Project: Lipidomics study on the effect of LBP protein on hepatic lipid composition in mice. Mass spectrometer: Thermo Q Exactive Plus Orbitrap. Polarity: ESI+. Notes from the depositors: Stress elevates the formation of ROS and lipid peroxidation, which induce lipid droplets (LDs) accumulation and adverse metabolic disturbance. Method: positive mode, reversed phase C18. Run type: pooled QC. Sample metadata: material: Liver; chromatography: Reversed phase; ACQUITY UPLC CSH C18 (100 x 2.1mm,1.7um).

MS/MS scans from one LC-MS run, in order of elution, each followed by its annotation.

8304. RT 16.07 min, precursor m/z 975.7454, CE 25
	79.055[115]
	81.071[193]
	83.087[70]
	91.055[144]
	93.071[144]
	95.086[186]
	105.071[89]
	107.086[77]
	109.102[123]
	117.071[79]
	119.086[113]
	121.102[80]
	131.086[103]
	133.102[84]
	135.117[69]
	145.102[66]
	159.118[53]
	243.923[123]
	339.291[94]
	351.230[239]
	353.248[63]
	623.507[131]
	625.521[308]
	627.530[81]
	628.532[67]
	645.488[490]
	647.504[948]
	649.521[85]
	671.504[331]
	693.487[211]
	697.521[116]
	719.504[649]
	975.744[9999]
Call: Best ion formula, uncertain: C63H100NaO6+.
Fragment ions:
79.055 C6H7+
81.071 C6H9+
83.087 C6H11+
91.055 C7H7+
93.071 C7H9+
95.086 C7H11+
105.071 C8H9+
107.086 C8H11+
109.102 C8H13+
117.071 C9H9+
119.086 C9H11+
131.086 C10H11+
133.102 C10H13+
135.117 C10H15+
145.102 C11H13+
159.118 C12H15+
339.291 C21H39O3+
353.248 C22H34NaO2+
625.521 C39H70NaO4+
645.488 C41H66NaO4+
647.504 C41H68NaO4+
649.521 C41H70NaO4+
671.504 C43H68NaO4+
697.521 C45H70NaO4+
719.504 C47H68NaO4+
975.744 precursor

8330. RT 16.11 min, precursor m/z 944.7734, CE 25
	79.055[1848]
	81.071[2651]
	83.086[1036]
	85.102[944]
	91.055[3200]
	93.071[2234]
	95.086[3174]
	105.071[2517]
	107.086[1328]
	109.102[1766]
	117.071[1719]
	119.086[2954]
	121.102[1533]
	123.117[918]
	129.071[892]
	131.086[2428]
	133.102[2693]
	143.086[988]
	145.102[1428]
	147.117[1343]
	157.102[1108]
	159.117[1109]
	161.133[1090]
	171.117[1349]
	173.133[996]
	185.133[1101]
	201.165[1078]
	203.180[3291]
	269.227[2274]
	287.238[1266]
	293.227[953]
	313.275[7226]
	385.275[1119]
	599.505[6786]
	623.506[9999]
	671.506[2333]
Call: Level 3: TG 58:10 | C61H98O6 | [M+NH4]+. Sum composition; the individual chains are not resolved.
Fragment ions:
79.055 C6H7+
81.071 C6H9+
83.086 C6H11+
85.102 C6H13+
91.055 C7H7+
93.071 C7H9+
95.086 C7H11+
105.071 C8H9+
107.086 C8H11+
109.102 C8H13+
117.071 C9H9+
119.086 C9H11+
123.117 C9H15+
129.071 C10H9+
131.086 C10H11+
133.102 C10H13+
143.086 C11H11+
145.102 C11H13+
147.117 C11H15+
157.102 C12H13+
159.117 C12H15+
161.133 C12H17+
171.117 C13H15+
173.133 C13H17+
201.165 C15H21+
623.506 C41H67O4+

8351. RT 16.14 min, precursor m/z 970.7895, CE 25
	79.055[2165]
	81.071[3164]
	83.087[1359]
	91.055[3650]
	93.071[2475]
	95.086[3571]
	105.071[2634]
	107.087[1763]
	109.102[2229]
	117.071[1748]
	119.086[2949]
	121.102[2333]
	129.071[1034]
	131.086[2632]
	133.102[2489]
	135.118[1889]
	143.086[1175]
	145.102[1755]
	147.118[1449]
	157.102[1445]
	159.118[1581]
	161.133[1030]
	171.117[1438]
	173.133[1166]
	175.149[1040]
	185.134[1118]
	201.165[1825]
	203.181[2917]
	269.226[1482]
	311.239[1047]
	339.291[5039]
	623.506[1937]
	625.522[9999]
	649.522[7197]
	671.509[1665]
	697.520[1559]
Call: triacylglycerol; TG 60:11; C63H100O6; [M+NH4]+. Only the total of carbons and double bonds is known.
Fragment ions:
79.055 C6H7+
81.071 C6H9+
83.087 C6H11+
91.055 C7H7+
93.071 C7H9+
95.086 C7H11+
105.071 C8H9+
107.087 C8H11+
109.102 C8H13+
117.071 C9H9+
119.086 C9H11+
129.071 C10H9+
131.086 C10H11+
133.102 C10H13+
135.118 C10H15+
143.086 C11H11+
145.102 C11H13+
147.118 C11H15+
157.102 C12H13+
159.118 C12H15+
161.133 C12H17+
171.117 C13H15+
173.133 C13H17+
175.149 C13H19+
185.134 C14H17+
201.165 C15H21+
203.181 C15H23+
311.239 C22H31O+
623.506 C41H67O4+
625.522 C41H69O4+
671.509 C45H67O4+

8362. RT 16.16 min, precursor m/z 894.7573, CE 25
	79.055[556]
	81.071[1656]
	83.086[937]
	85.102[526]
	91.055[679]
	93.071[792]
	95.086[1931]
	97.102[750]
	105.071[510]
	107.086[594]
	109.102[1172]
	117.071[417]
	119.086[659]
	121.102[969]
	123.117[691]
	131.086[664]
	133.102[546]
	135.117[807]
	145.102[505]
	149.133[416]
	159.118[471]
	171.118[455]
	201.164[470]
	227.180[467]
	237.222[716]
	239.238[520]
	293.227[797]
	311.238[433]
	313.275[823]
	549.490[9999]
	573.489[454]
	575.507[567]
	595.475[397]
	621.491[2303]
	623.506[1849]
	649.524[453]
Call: triacylglycerol; TG 54:7; C57H96O6; [M+NH4]+. Sum composition; the individual chains are not resolved.
Fragment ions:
79.055 C6H7+
81.071 C6H9+
83.086 C6H11+
85.102 C6H13+
91.055 C7H7+
93.071 C7H9+
95.086 C7H11+
97.102 C7H13+
105.071 C8H9+
107.086 C8H11+
109.102 C8H13+
117.071 C9H9+
119.086 C9H11+
123.117 C9H15+
131.086 C10H11+
133.102 C10H13+
135.117 C10H15+
145.102 C11H13+
149.133 C11H17+
159.118 C12H15+
171.118 C13H15+
575.507 C37H67O4+
621.491 C41H65O4+
623.506 C41H67O4+
649.524 C43H69O4+

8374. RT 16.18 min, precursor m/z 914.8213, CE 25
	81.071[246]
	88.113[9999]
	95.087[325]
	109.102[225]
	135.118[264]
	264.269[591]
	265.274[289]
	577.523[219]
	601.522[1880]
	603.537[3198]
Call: The ion is C58H108NO6+.
Fragment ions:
601.522 C39H69O4+
603.537 C39H71O4+

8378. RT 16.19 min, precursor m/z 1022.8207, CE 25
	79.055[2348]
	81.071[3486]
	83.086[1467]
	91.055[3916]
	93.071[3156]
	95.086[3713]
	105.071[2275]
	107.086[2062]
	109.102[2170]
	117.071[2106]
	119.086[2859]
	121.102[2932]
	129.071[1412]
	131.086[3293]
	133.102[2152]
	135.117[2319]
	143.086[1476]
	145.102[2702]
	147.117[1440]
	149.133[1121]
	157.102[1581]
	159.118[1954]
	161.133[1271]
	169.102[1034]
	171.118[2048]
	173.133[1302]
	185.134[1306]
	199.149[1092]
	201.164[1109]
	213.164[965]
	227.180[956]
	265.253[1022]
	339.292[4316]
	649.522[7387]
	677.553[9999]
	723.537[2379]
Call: Best ion formula, uncertain: C67H108NO6+.
Fragment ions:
79.055 C6H7+
81.071 C6H9+
83.086 C6H11+
91.055 C7H7+
93.071 C7H9+
95.086 C7H11+
105.071 C8H9+
107.086 C8H11+
109.102 C8H13+
117.071 C9H9+
119.086 C9H11+
129.071 C10H9+
131.086 C10H11+
133.102 C10H13+
135.117 C10H15+
143.086 C11H11+
145.102 C11H13+
147.117 C11H15+
149.133 C11H17+
157.102 C12H13+
159.118 C12H15+
161.133 C12H17+
169.102 C13H13+
171.118 C13H15+
173.133 C13H17+
185.134 C14H17+
199.149 C15H19+
339.292 C21H39O3+
649.522 C43H69O4+
677.553 C45H73O4+

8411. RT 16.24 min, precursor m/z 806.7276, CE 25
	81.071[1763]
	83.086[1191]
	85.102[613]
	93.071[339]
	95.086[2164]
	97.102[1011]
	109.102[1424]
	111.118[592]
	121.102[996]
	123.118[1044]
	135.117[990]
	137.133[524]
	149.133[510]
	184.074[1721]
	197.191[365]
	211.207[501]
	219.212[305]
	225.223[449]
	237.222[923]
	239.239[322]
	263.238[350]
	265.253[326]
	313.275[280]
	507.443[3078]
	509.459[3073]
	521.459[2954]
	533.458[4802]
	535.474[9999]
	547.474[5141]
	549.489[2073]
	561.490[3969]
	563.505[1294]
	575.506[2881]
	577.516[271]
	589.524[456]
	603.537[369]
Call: Lipid: TG 47:2 (C50H92O6, [M+NH4]+). Sum composition; the individual chains are not resolved.
Fragment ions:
81.071 C6H9+
83.086 C6H11+
85.102 C6H13+
95.086 C7H11+
97.102 C7H13+
109.102 C8H13+
111.118 C8H15+
123.118 C9H15+
135.117 C10H15+
137.133 C10H17+
149.133 C11H17+
211.207 C14H27O+
225.223 C15H29O+
507.443 C32H59O4+
509.459 C32H61O4+
521.459 C33H61O4+
575.506 C37H67O4+
589.524 C38H69O4+

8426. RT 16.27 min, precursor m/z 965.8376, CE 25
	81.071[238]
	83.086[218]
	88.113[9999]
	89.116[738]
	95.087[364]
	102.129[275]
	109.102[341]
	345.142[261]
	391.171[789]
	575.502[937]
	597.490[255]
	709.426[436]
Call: Unknown.

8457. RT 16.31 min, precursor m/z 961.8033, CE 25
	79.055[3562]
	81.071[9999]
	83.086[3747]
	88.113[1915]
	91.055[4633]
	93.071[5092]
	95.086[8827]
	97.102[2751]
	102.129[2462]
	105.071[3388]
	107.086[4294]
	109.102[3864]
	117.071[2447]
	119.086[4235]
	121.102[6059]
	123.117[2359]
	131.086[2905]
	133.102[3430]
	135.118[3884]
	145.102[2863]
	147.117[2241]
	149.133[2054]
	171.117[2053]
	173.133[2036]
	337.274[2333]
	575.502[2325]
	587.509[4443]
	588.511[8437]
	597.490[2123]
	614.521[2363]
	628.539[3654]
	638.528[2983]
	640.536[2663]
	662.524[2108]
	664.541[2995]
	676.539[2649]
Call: The ion is C61H105N2O6+. This ion alone may not settle the call.
Fragment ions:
79.055 C6H7+
81.071 C6H9+
83.086 C6H11+
88.113 C5H14N+
91.055 C7H7+
93.071 C7H9+
95.086 C7H11+
97.102 C7H13+
102.129 C6H16N+
105.071 C8H9+
107.086 C8H11+
109.102 C8H13+
117.071 C9H9+
119.086 C9H11+
123.117 C9H15+
131.086 C10H11+
133.102 C10H13+
135.118 C10H15+
145.102 C11H13+
147.117 C11H15+
149.133 C11H17+
171.117 C13H15+
337.274 C16H37N2O5+
575.502 C32H67N2O6+
587.509 C38H67O4+
597.490 C34H65N2O6+
614.521 C39H68NO4+
628.539 C43H68N2O+•
638.528 C37H70N2O6+•
640.536 C41H70NO4+

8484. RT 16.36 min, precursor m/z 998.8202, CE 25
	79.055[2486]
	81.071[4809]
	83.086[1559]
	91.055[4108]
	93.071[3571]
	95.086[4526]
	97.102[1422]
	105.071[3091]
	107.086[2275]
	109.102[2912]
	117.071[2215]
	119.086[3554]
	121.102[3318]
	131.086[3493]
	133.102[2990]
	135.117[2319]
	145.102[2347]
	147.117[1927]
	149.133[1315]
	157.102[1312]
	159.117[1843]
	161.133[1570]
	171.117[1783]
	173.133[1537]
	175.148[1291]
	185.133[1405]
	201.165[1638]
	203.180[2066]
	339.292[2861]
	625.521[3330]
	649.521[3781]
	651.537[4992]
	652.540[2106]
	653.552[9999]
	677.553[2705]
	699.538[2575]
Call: [M+NH4]+ of TG 62:11, C65H104O6 (rule-based lipid annotation).
Fragment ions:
79.055 C6H7+
81.071 C6H9+
83.086 C6H11+
91.055 C7H7+
93.071 C7H9+
95.086 C7H11+
97.102 C7H13+
105.071 C8H9+
107.086 C8H11+
109.102 C8H13+
117.071 C9H9+
119.086 C9H11+
131.086 C10H11+
133.102 C10H13+
135.117 C10H15+
145.102 C11H13+
147.117 C11H15+
149.133 C11H17+
157.102 C12H13+
159.117 C12H15+
161.133 C12H17+
171.117 C13H15+
173.133 C13H17+
185.133 C14H17+
201.165 C15H21+
339.292 C21H39O3+
677.553 C45H73O4+
699.538 C47H71O4+

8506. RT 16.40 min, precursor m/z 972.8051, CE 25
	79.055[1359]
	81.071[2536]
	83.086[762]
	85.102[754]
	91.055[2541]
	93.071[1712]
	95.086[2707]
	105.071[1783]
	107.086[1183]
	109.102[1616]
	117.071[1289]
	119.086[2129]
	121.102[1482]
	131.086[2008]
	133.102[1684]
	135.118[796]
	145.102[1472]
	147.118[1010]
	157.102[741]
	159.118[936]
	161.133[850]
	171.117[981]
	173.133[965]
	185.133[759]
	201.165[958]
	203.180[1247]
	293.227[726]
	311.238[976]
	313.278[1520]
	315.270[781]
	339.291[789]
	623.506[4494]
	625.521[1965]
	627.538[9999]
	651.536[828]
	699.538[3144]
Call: [M+NH4]+ of TG 60:10, C63H102O6 (rule-based lipid annotation). Only the total of carbons and double bonds is known.
Fragment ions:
79.055 C6H7+
81.071 C6H9+
83.086 C6H11+
85.102 C6H13+
91.055 C7H7+
93.071 C7H9+
95.086 C7H11+
105.071 C8H9+
107.086 C8H11+
109.102 C8H13+
117.071 C9H9+
119.086 C9H11+
131.086 C10H11+
133.102 C10H13+
135.118 C10H15+
145.102 C11H13+
147.118 C11H15+
157.102 C12H13+
159.118 C12H15+
161.133 C12H17+
171.117 C13H15+
173.133 C13H17+
185.133 C14H17+
201.165 C15H21+
203.180 C15H23+
313.278 C22H35N+•
315.270 C22H35O+
623.506 C41H67O4+
627.538 C41H71O4+
699.538 C47H71O4+

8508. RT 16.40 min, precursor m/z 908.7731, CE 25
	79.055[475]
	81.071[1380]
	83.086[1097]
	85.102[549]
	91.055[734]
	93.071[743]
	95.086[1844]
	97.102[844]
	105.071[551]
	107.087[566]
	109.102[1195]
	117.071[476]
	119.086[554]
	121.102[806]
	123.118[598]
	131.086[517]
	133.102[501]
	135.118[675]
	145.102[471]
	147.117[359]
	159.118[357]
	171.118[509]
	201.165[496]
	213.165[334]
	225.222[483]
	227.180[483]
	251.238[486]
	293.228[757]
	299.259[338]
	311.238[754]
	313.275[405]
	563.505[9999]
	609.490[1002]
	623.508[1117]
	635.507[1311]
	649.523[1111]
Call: [M+NH4]+ of TG 55:7, C58H98O6 (rule-based lipid annotation).
Fragment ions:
79.055 C6H7+
81.071 C6H9+
83.086 C6H11+
85.102 C6H13+
91.055 C7H7+
93.071 C7H9+
95.086 C7H11+
97.102 C7H13+
105.071 C8H9+
107.087 C8H11+
109.102 C8H13+
117.071 C9H9+
119.086 C9H11+
123.118 C9H15+
131.086 C10H11+
133.102 C10H13+
135.118 C10H15+
145.102 C11H13+
171.118 C13H15+
201.165 C15H21+
251.238 C17H31O+
293.228 C22H29+
311.238 C22H31O+
609.490 C40H65O4+
623.508 C41H67O4+
635.507 C42H67O4+
649.523 C43H69O4+
